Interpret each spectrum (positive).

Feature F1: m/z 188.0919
major (> 20 %): [84.0449 [C4H6NO+] / 128.0707 [C6H10NO2+ (C2H4O2 lost)] / 167.0554 / 111.0444 [C6H7O2+ (C2H7NO2 lost)] / 83.0498 [C5H7O+] / 188.0909 [C8H14NO4+ precursor] / 126.0552 [C6H8NO2+ (C2H6O2 lost)] / 170.0812 [C8H12NO3+ (H2O lost)] / 60.0450 [C2H6NO+] / 110.0607 [C6H8NO+ (C2H6O3 lost)] / 85.0288 [C4H5O2+]]
minor (≤ 20 %): [69.0341 [C4H5O+] / 86.0604 [C4H8NO+] / 146.0811 [C6H12NO3+ (C2H2O lost)] / 149.0444 / 129.0544 [C6H9O3+ (C2H5NO lost)] / 82.0655 [C5H8N+] / 72.0448 [C3H6NO+] / 114.0552 [C5H8NO2+ (C3H6O2 lost)] / 87.0445 [C4H7O2+] / 100.0759 [C5H10NO+ (C3H4O3 lost)] / 98.0601 [C5H8NO+ (C3H6O3 lost)] / 142.0863 [C7H12NO2+ (CH2O2 lost)] / 61.0289 [C2H5O2+] / 55.9350 / 97.0288 [C5H5O2+ (C3H9NO2 lost)] / 70.0657 [C4H8N+] / 171.0548]
Which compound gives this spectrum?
Ion formula C8H14NO4+; adduct and structure open. Estimated probability 1.00. Retention 85 s.

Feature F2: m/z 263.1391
major (> 20 %): [263.1396 [C14H19N2O3+ precursor] / 231.1129 [C13H15N2O2+ (CH4O lost)]]
minor (≤ 20 %): [245.1286 [C14H17N2O2+ (H2O lost)] / 203.1186 [C12H15N2O+ (C2H4O2 lost)] / 218.0363 / 245.0927 / 203.0832 / 139.0392 [C7H7O3+] / 217.0982 [C12H13N2O2+ (C2H6O lost)] / 83.0495 [C5H7O+] / 246.1122 [C14H16NO3+ (NH3 lost)] / 219.1503 [C13H19N2O+ (CO2 lost)] / 163.0879 [C9H11N2O+] / 59.0496 [C3H7O+] / 105.0700 [C8H9+] / 218.1161 / 141.0710 [C11H9+] / 173.0957 [C12H13O+ (C2H6N2O2 lost)] / 89.0604 / 127.0411 / 189.0669 [C10H9N2O2+ (C4H10O lost)] / 127.9609]
What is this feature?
Ion formula C14H19N2O3+; adduct and structure open. Estimated probability 1.00. Retention 94 s.

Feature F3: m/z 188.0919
major (> 20 %): [84.0450 [C4H6NO+] / 128.0708 [C6H10NO2+ (C2H4O2 lost)] / 111.0444 [C6H7O2+ (C2H7NO2 lost)] / 83.0497 [C5H7O+] / 170.0813 [C8H12NO3+ (H2O lost)] / 126.0552 [C6H8NO2+ (C2H6O2 lost)] / 60.0451 [C2H6NO+] / 129.0548 [C6H9O3+ (C2H5NO lost)] / 167.0556 / 188.0914 [C8H14NO4+ precursor] / 110.0605 [C6H8NO+ (C2H6O3 lost)]]
minor (≤ 20 %): [82.0658 [C5H8N+] / 85.0289 [C4H5O2+] / 86.0607 [C4H8NO+] / 69.0341 [C4H5O+] / 99.0445 [C5H7O2+ (C3H7NO2 lost)] / 98.0606 [C5H8NO+ (C3H6O3 lost)] / 97.0290 [C5H5O2+ (C3H9NO2 lost)] / 152.0709 [C8H10NO2+ (2 H2O lost)] / 149.0452 / 146.0812 [C6H12NO3+ (C2H2O lost)] / 56.0502 [C3H6N+] / 72.0451 [C3H6NO+] / 100.0764 [C5H10NO+ (C3H4O3 lost)] / 61.0290 [C2H5O2+] / 87.0445 [C4H7O2+] / 156.0654 / 71.0498]
What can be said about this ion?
Ion formula C8H14NO4+; adduct and structure open. Class: Organooxygen compounds. Estimated probability 1.00. Retention 80 s.

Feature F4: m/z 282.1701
major (> 20 %): [282.1707 [C15H24NO4+ precursor]]
minor (≤ 20 %): [208.1335 [C12H18NO2+ (C3H6O2 lost)] / 264.1616 / 222.1484 [C13H20NO2+ (C2H4O2 lost)] / 264.0888 / 101.0603 [C5H9O2+] / 224.1087 / 236.1650 [C14H22NO2+ (CH2O2 lost)] / 190.0865 / 74.0971 [C4H12N+] / 71.0501 [C4H7O+] / 70.0661 [C4H8N+] / 134.0963 [C9H12N+] / 222.0767 / 204.1382 [C13H18NO+ (C2H6O3 lost)] / 138.0912 [C8H12NO+] / 115.0756 [C6H11O2+]]
Which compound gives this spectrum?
Ion formula C15H24NO4+; adduct and structure open. Estimated probability 0.97. Retention 94 s.
Ranked candidates for C15H23NO4 [M+H]+: CC1CCC2CC(=O)N(C)C3OC4(C)CCC1C23OO4, p=11%; 11-azaartemisinin, CC1CCC2C(C)C(O)=NC3OC4(C)CCC1C32OO4, p=8%; something else, p=81%

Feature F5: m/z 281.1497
major (> 20 %): [281.1505 [C14H21N2O4+ precursor] / 263.1386 [C14H19N2O3+ (H2O lost)]]
minor (≤ 20 %): [245.1287 [C14H17N2O2+ (2 H2O lost)] / 263.1028 / 193.1343 [C11H17N2O+ (C3H4O3 lost)] / 109.0658 [C7H9O+] / 133.0646 [C9H9O+] / 207.1133 [C11H15N2O2+ (C3H6O2 lost)] / 122.0718 / 69.0872 / 180.1046 / 56.9511 / 68.0812]
What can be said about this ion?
Ion formula C14H21N2O4+; adduct and structure open. Estimated probability 0.99. Retention 80 s.
Ranked candidates for C14H20N2O4 [M+H]+: NCCCC(NC(Cc1ccccc1)C(=O)O)C(=O)O, p=15%; 2,5-bis(propylamino)terephthalic acid, CCCNc1cc(C(=O)O)c(NCCC)cc1C(=O)O, p=9%; something else, p=76%

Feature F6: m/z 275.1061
major (> 20 %): [172.0428 [C7H10NO2S+] / 101.0423 [C5H9S+]]
minor (≤ 20 %): [275.1042 [C11H19N2O4S+ precursor] / 69.0704 [C5H9+] / 257.1285 / 140.0709 [C7H10NO2+] / 198.0585 / 258.0792 / 229.1334 / 215.0840 / 86.9902 / 243.1111 / 172.0966 / 138.0554 / 67.0550 / 98.0603 / 84.0444 / 127.0214 / 257.0927 / 119.0163 / 102.0555 / 112.0758 / 116.0702 / 110.0602 / 59.0498 / 215.1126 / 212.2066 / 143.1149]
What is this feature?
Tentative composition C11H19N2O4S+. Estimated probability 0.72. Retention 92 s.

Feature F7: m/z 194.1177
major (> 20 %): [194.1182 [C11H16NO2+ precursor]]
minor (≤ 20 %): [162.0914 [C10H12NO+ (CH4O lost)] / 135.0443 [C8H7O2+ (C3H9N lost)] / 134.0966 [C9H12N+ (C2H4O2 lost)] / 134.0599 [C8H8NO+ (C3H8O lost)] / 166.0867 [C9H12NO2+ (C2H4 lost)] / 121.0890 [C8H11N+•] / 176.1075 [C11H14NO+ (H2O lost)] / 148.1123 [C10H14N+ (CH2O2 lost)] / 91.0547 [C7H7+] / 58.0659 [C3H8N+] / 162.0556 / 180.0659 / 176.0704 / 152.0709 [C8H10NO2+ (C3H6 lost)] / 141.9702 / 176.1431 / 120.0813 [C8H10N+ (C3H6O2 lost)] / 107.0496 [C7H7O+ (C4H9NO lost)] / 170.9739 / 136.0761 [C8H10NO+ (C3H6O lost)] / 110.0605 [C6H8NO+ (C5H8O lost)] / 107.0741 / 102.0555 [C4H8NO2+ (C7H8 lost)] / 152.1063 [C9H14NO+ (C2H2O lost)] / 149.0600 [C9H9O2+ (C2H7N lost)] / 138.0918 [C8H12NO+ (C3H4O lost)]]
Best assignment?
Ion formula C11H16NO2+; adduct and structure open. Estimated probability 0.99. Retention 89 s.

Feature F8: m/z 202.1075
major (> 20 %): [84.0449 [C4H6NO+] / 75.0447 [C3H7O2+] / 142.0863 [C7H12NO2+ (C2H4O2 lost)] / 98.0604 [C5H8NO+] / 202.1071 [C9H16NO4+ precursor] / 140.0708 [C7H10NO2+ (C2H6O2 lost)] / 110.0604 [C6H8NO+ (C3H8O3 lost)] / 83.0497 [C5H7O+] / 128.0708 [C6H10NO2+ (C3H6O2 lost)] / 126.0551 [C6H8NO2+ (C3H8O2 lost)] / 111.0444 [C6H7O2+ (C3H9NO2 lost)] / 99.0445 [C5H7O2+] / 85.0289 [C4H5O2+] / 143.0703 [C7H11O3+ (C2H5NO lost)]]
minor (≤ 20 %): [60.0451 [C2H6NO+] / 124.0757 [C7H10NO+ (C2H6O3 lost)] / 170.0810 [C8H12NO3+ (CH4O lost)] / 184.0965 [C9H14NO3+ (H2O lost)] / 125.0602 [C7H9O2+ (C2H7NO2 lost)] / 100.0762 [C5H10NO+] / 82.0656 [C5H8N+] / 59.0497 [C3H7O+] / 70.0294 [C3H4NO+] / 86.0605 [C4H8NO+] / 160.0973 [C7H14NO3+ (C2H2O lost)] / 142.0502 [C6H8NO3+ (C3H8O lost)] / 156.1383 / 87.0444 [C4H7O2+]]
What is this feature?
Ion formula C9H16NO4+; adduct and structure open. Possibly formed in the source. Estimated probability 1.00. Retention 84 s.

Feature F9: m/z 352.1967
major (> 20 %): [74.0970 [C4H12N+] / 144.1017 [C7H14NO2+] / 160.0967 [C7H14NO3+] / 320.1713 [C14H26NO7+ (CH4O lost)] / 174.1123 [C8H16NO3+] / 58.0657 [C3H8N+]]
minor (≤ 20 %): [88.0760 [C4H10NO+] / 74.0605 [C3H8NO+] / 87.0443 [C4H7O2+] / 98.0605 [C5H8NO+] / 57.0706 [C4H9+] / 123.0796 / 85.0288 [C4H5O2+] / 130.0861 [C6H12NO2+] / 84.0449 [C4H6NO+] / 102.0555 [C4H8NO2+] / 128.0707 [C6H10NO2+] / 307.1250 / 100.0760 [C5H10NO+] / 70.0657 [C4H8N+] / 142.0875 [C7H12NO2+] / 60.0452 [C2H6NO+] / 152.0703 [C8H10NO2+] / 118.0866 [C5H12NO2+] / 170.0819 [C8H12NO3+] / 334.1364 / 263.0497 / 111.0444 [C6H7O2+]]
Annotation?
Likely formula C15H29NO8 ([M+H]+, ion C15H30NO8+). Estimated probability 0.96. Retention 85 s.

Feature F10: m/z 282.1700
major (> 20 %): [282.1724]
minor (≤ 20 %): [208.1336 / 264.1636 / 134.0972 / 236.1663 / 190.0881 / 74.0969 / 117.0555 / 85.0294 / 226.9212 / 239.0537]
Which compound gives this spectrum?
No confident match or formula. Retention 82 s.

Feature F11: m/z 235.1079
major (> 20 %): [235.1086 [C12H15N2O3+ precursor] / 217.0977 [C12H13N2O2+ (H2O lost)]]
minor (≤ 20 %): [203.0819 [C11H11N2O2+ (CH4O lost)] / 191.1189 [C11H15N2O+ (CO2 lost)] / 189.1029 [C11H13N2O+ (CH2O2 lost)] / 57.0707 [C4H9+] / 217.1345 / 220.1500 / 175.0879 [C10H11N2O+ (C2H4O2 lost)] / 179.1069 [C11H15O2+ (CN2O lost)] / 175.0738 / 187.0885 / 161.0970 [C11H13O+ (CH2N2O2 lost)] / 193.0985 / 107.0858 [C8H11+] / 178.1106 / 147.0810 [C10H11O+ (C2H4N2O2 lost)] / 177.1027 [C10H13N2O+ (C2H2O2 lost)] / 97.0291 [C5H5O2+] / 207.1165 / 162.0921 [C10H12NO+ (C2H3NO2 lost)] / 134.0700 / 119.0856]
What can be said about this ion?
Ion formula C12H15N2O3+; adduct and structure open. Estimated probability 1.00. Retention 89 s.

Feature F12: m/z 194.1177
major (> 20 %): [194.1180 [C11H16NO2+ precursor]]
minor (≤ 20 %): [134.0601 [C8H8NO+ (C3H8O lost)] / 135.0442 [C8H7O2+ (C3H9N lost)] / 162.0911 [C10H12NO+ (CH4O lost)] / 121.0888 [C8H11N+•] / 176.1063 [C11H14NO+ (H2O lost)] / 134.0967 [C9H12N+ (C2H4O2 lost)] / 166.0865 [C9H12NO2+ (C2H4 lost)] / 162.0555 / 176.0712 / 58.0658 [C3H8N+] / 176.1440 / 152.0702 [C8H10NO2+ (C3H6 lost)] / 60.0451 [C2H6NO+] / 106.0655 [C7H8N+ (C4H8O2 lost)] / 180.0649 / 148.1114 [C10H14N+ (CH2O2 lost)] / 141.9701 / 149.0601 [C9H9O2+ (C2H7N lost)] / 170.9744 / 135.9413 / 152.0563 / 148.0388 / 55.9417]
Annotation?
Ion formula C11H16NO2+; adduct and structure open. Estimated probability 0.94. Retention 84 s.

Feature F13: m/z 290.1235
major (> 20 %): [138.0551 [C7H8NO2+] / 126.0552 [C6H8NO2+]]
minor (≤ 20 %): [144.0654 [C6H10NO3+] / 84.0448 [C4H6NO+] / 98.0605 [C5H8NO+] / 168.0656 [C8H10NO3+] / 96.0448 [C5H6NO+] / 160.0428 / 60.0452 [C2H6NO+] / 99.0444 [C5H7O2+] / 186.0760 [C8H12NO4+] / 111.0442 [C6H7O2+] / 135.0449 [C8H7O2+] / 180.1015 [C10H14NO2+] / 70.0658 [C4H8N+] / 147.0553 / 72.0817 / 85.0294 / 81.0342 / 260.0963 / 124.0765 / 124.0397 / 112.0765]
Which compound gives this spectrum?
Ion formula C12H20NO7+; adduct and structure open. Class: Organooxygen compounds. Estimated probability 1.00. Retention 85 s.
Ranked candidates for C12H19NO7 [M+H]+: C=C(C)C(=O)OC1OC(CO)C(O)C(O)C1NC(C)=O, p=13%; CC(=O)N(C(=O)C1CC1)C1C(O)OC(CO)C(O)C1O (in silico), p=4%; C=C(C)C(=O)OCC1OC(O)C(NC(C)=O)C(O)C1O, p=3%; something else, p=80%

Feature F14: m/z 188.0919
major (> 20 %): [84.0449 [C4H6NO+] / 128.0706 [C6H10NO2+ (C2H4O2 lost)] / 167.0556 / 111.0443 [C6H7O2+ (C2H7NO2 lost)] / 83.0498 [C5H7O+] / 110.0604 [C6H8NO+ (C2H6O3 lost)] / 188.0908 [C8H14NO4+ precursor] / 60.0450 [C2H6NO+] / 69.0341 [C4H5O+] / 149.0452 / 85.0290 [C4H5O2+] / 170.0811 [C8H12NO3+ (H2O lost)] / 126.0548 [C6H8NO2+ (C2H6O2 lost)]]
minor (≤ 20 %): [146.0811 [C6H12NO3+ (C2H2O lost)] / 86.0604 [C4H8NO+] / 72.0448 [C3H6NO+] / 82.0656 [C5H8N+] / 96.0446 [C5H6NO+ (C3H8O3 lost)] / 129.0547 [C6H9O3+ (C2H5NO lost)] / 97.0286 [C5H5O2+ (C3H9NO2 lost)] / 114.0550 [C5H8NO2+ (C3H6O2 lost)] / 170.0619 / 138.0556 [C7H8NO2+ (CH6O2 lost)] / 152.0708 [C8H10NO2+ (2 H2O lost)] / 98.0604 [C5H8NO+ (C3H6O3 lost)] / 58.0656 [C3H8N+] / 170.0960 / 142.0859 [C7H12NO2+ (CH2O2 lost)]]
Annotation?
Ion formula C8H14NO4+; adduct and structure open. Estimated probability 1.00. Retention 91 s.
Ranked candidates for C8H15NO5 [M+H-H2O]+: 2-(Acetylamino)-2,6-Dideoxy-Alpha-Galactopyranose, CC(=O)NC1C(O)OC(C)C(O)C1O, p=30%; 3-acetamido-3,6-dideoxy-glucose, CC(=O)NC1C(O)C(C)OC(O)C1O, p=17%; something else, p=53%

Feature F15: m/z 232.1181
major (> 20 %): [84.0450 [C4H6NO+] / 126.0551 [C6H8NO2+] / 85.0289 [C4H5O2+] / 98.0605 [C5H8NO+] / 140.0710 [C7H10NO2+ (C3H8O3 lost)] / 128.0711 [C6H10NO2+] / 89.0603 [C4H9O2+] / 138.0553 [C7H8NO2+ (C3H10O3 lost)] / 154.0501 [C7H8NO3+ (C3H10O2 lost)] / 59.0497 [C3H7O+]]
minor (≤ 20 %): [111.0443 [C6H7O2+] / 83.0496 [C5H7O+] / 69.0341 [C4H5O+] / 174.1272 / 182.0812 [C9H12NO3+ (CH6O2 lost)] / 196.0597 / 110.0603 [C6H8NO+] / 99.0441 [C5H7O2+] / 188.0707 / 221.7856 / 86.0605 [C4H8NO+] / 87.0444 [C4H7O2+] / 196.0969 [C10H14NO3+ (2 H2O lost)] / 75.0444 [C3H7O2+] / 112.0759 [C6H10NO+] / 74.0605 [C3H8NO+] / 172.0975 [C8H14NO3+ (C2H4O2 lost)] / 108.0445 [C6H6NO+]]
What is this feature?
Ion formula C10H18NO5+; adduct and structure open. Estimated probability 0.99. Retention 93 s.

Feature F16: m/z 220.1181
major (> 20 %): [113.0602 [C6H9O2+] / 170.0815 [C8H12NO3+ (CH6O2 lost)] / 128.0710 [C6H10NO2+ (C3H8O3 lost)] / 84.0449 [C4H6NO+] / 111.0443 [C6H7O2+] / 83.0497 [C5H7O+] / 218.2738 / 142.0320 / 85.0651 [C5H9O+] / 126.0547 [C6H8NO2+ (C3H10O3 lost)] / 71.0495 [C4H7O+] / 110.0602 [C6H8NO+] / 60.0449 [C2H6NO+]]
minor (≤ 20 %): [196.9406 / 82.0652 [C5H8N+] / 118.0495 [C4H8NO3+] / 188.0910 / 98.0604 [C5H8NO+] / 95.0492 [C6H7O+] / 160.1123 / 85.0289 [C4H5O2+] / 97.0652 [C6H9O+] / 162.0905 / 111.0808 [C7H11O+] / 152.0708 [C8H10NO2+ (CH8O3 lost)] / 93.9647 / 146.0954 / 79.8899]
What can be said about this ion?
Likely formula C9H17NO5 ([M+H]+, ion C9H18NO5+). Estimated probability 0.93. Retention 78 s.

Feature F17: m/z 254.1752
major (> 20 %): [254.1747 [C14H24NO3+ precursor]]
minor (≤ 20 %): [236.1646 [C14H22NO2+ (H2O lost)] / 180.1388 [C11H18NO+ (C3H6O2 lost)] / 208.1343 [C12H18NO2+ (C2H6O lost)] / 70.0654 [C4H8N+] / 166.0864 [C9H12NO2+ (C5H12O lost)] / 194.0819 / 194.1171 [C11H16NO2+ (C3H8O lost)] / 100.0760 [C5H10NO+] / 121.1013 [C9H13+] / 93.0707 [C7H9+] / 148.9546 / 126.0906 [C7H12NO+] / 208.0667]
What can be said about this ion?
Ion formula C14H24NO3+; adduct and structure open. Estimated probability 0.95. Retention 81 s.

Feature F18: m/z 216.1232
major (> 20 %): [98.0605 [C5H8NO+] / 216.1225 [C10H18NO4+ precursor] / 156.1020 [C8H14NO2+ (C2H4O2 lost)] / 113.0600 [C6H9O2+] / 140.0708 [C7H10NO2+ (C3H8O2 lost)] / 142.0863 [C7H12NO2+ (C3H6O2 lost)] / 171.0555 / 125.0602 [C7H9O2+ (C3H9NO2 lost)] / 124.0760 [C7H10NO+ (C3H8O3 lost)] / 86.0607 [C4H8NO+] / 83.0497 [C5H7O+]]
minor (≤ 20 %): [184.0971 [C9H14NO3+ (CH4O lost)] / 166.0863 [C9H12NO2+ (CH6O2 lost)] / 97.0651 [C6H9O+] / 111.0442 [C6H7O2+] / 55.0551 [C4H7+] / 100.0765 [C5H10NO+] / 154.1233 [C9H16NO+ (CH2O3 lost)] / 192.9470 / 192.9648 / 85.0652 [C5H9O+] / 112.0757 [C6H10NO+] / 60.0450 [C2H6NO+] / 70.0659 [C4H8N+] / 96.0812 [C6H10N+] / 157.0503 [C7H9O4+ (C3H9N lost)] / 156.0651 [C7H10NO3+ (C3H8O lost)] / 157.0864 [C8H13O3+ (C2H5NO lost)]]
Which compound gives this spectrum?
Ion formula C10H18NO4+; adduct and structure open. Estimated probability 1.00. Retention 93 s.

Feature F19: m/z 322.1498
major (> 20 %): [138.0550 [C7H8NO2+] / 126.0550 [C6H8NO2+] / 144.0658 [C6H10NO3+]]
minor (≤ 20 %): [168.0655 [C8H10NO3+] / 98.0605 [C5H8NO+] / 74.0971 [C4H12N+] / 186.0766 [C8H12NO4+] / 290.1230 [C12H20NO7+ (CH4O lost)] / 123.1047 / 135.0445 [C8H7O2+] / 84.0450 [C4H6NO+] / 110.0602 [C6H8NO+] / 278.0602 / 83.0500 [C5H7O+] / 60.0450 [C2H6NO+] / 99.0447 [C5H7O2+] / 58.0658 [C3H8N+] / 83.0610 / 304.1210 / 196.0075 / 101.0603 [C5H9O2+] / 111.0441 [C6H7O2+] / 82.0659 [C5H8N+] / 304.1584 / 124.0761 [C7H10NO+] / 194.0811 [C10H12NO3+] / 277.1180 / 290.1586]
What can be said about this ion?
Likely formula C13H23NO8 ([M+H]+, ion C13H24NO8+). Estimated probability 0.92. Retention 86 s.

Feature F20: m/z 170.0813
major (> 20 %): [84.0449 [C4H6NO+ (C4H6O2 lost)] / 83.0497 [C5H7O+ (C3H5NO2 lost)] / 128.0708 [C6H10NO2+ (C2H2O lost)] / 111.0444 [C6H7O2+ (C2H5NO lost)] / 110.0604 [C6H8NO+ (C2H4O2 lost)] / 82.0657 [C5H8N+ (C3H4O3 lost)] / 60.0451 [C2H6NO+] / 86.0605 [C4H8NO+ (C4H4O2 lost)]]
minor (≤ 20 %): [98.0605 [C5H8NO+ (C3H4O2 lost)] / 126.0551 [C6H8NO2+ (C2H4O lost)] / 170.0809 [C8H12NO3+ precursor] / 152.0707 [C8H10NO2+ (H2O lost)] / 100.0761 [C5H10NO+ (C3H2O2 lost)] / 55.0549 [C4H7+] / 128.9507 / 138.0552 [C7H8NO2+ (CH4O lost)] / 146.9613 / 84.0812 [C5H10N+ (C3H2O3 lost)] / 56.0501 [C3H6N+] / 70.0656 [C4H8N+] / 93.0577 / 92.0497 [C6H6N+ (C2H6O3 lost)] / 67.0548 [C5H7+] / 124.0757 [C7H10NO+ (CH2O2 lost)] / 69.0340 [C4H5O+] / 112.0758 / 93.0338 / 110.0966]
Best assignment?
Ion formula C8H12NO3+; adduct and structure open. Possibly formed in the source. Estimated probability 1.00. Retention 80 s.

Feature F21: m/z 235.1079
major (> 20 %): [175.0870 [C10H11N2O+ (C2H4O2 lost)] / 235.1077 [C12H15N2O3+ precursor] / 158.0601 [C10H8NO+ (C2H7NO2 lost)] / 217.0971 [C12H13N2O2+ (H2O lost)]]
minor (≤ 20 %): [130.0652 [C9H8N+] / 157.0770 [C10H9N2+ (C2H6O3 lost)] / 132.0446 [C8H6NO+] / 179.1066 [C11H15O2+ (CN2O lost)] / 203.0811 [C11H11N2O2+ (CH4O lost)] / 217.1339 / 57.0705 [C4H9+] / 218.0802 / 191.1182 [C11H15N2O+ (CO2 lost)] / 217.0613 / 175.1117 / 193.0975 [C10H13N2O2+ (C2H2O lost)] / 133.1012 [C10H13+] / 161.0709 / 218.1194 / 193.1225 / 175.0610 / 147.0802 / 69.0340 / 203.1032 / 189.0902 / 94.0657 / 78.0562 / 121.8730]
What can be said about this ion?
Ion formula C12H15N2O3+; adduct and structure open. Estimated probability 1.00. Retention 94 s.

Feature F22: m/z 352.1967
major (> 20 %): [74.0970 [C4H12N+] / 130.0865 [C6H12NO2+] / 160.0967 [C7H14NO3+] / 320.1710 [C14H26NO7+ (CH4O lost)] / 87.0445 [C4H7O2+]]
minor (≤ 20 %): [144.1022 [C7H14NO2+] / 98.0602 [C5H8NO+] / 58.0659 [C3H8N+] / 128.0711 [C6H10NO2+] / 74.0607 [C3H8NO+] / 88.0761 [C4H10NO+] / 110.0605 [C6H8NO+] / 146.0602 [C9H8NO+] / 84.0448 [C4H6NO+] / 57.0705 [C4H9+] / 82.0658 [C5H8N+] / 223.7738 / 70.0658 [C4H8N+] / 85.0290 [C4H5O2+] / 112.0762 [C6H10NO+] / 100.0760 [C5H10NO+] / 86.0606 [C4H8NO+] / 96.0443 [C5H6NO+] / 125.0717 / 113.0712 / 95.0497 [C6H7O+] / 83.0498 [C5H7O+] / 88.0402 [C3H6NO2+]]
Which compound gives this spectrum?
Likely formula C15H29NO8 ([M+H]+, ion C15H30NO8+). Estimated probability 0.93. Retention 90 s.

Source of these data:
Source given for the study: environmental samples
Instrument: Q Exactive HF
Preparation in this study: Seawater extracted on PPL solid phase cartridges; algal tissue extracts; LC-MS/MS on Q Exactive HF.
Setting: kelp forest site 1
Extract: PPL solid phase extraction
Water position: Mid_water
Material: seawater dissolved organic matter
Data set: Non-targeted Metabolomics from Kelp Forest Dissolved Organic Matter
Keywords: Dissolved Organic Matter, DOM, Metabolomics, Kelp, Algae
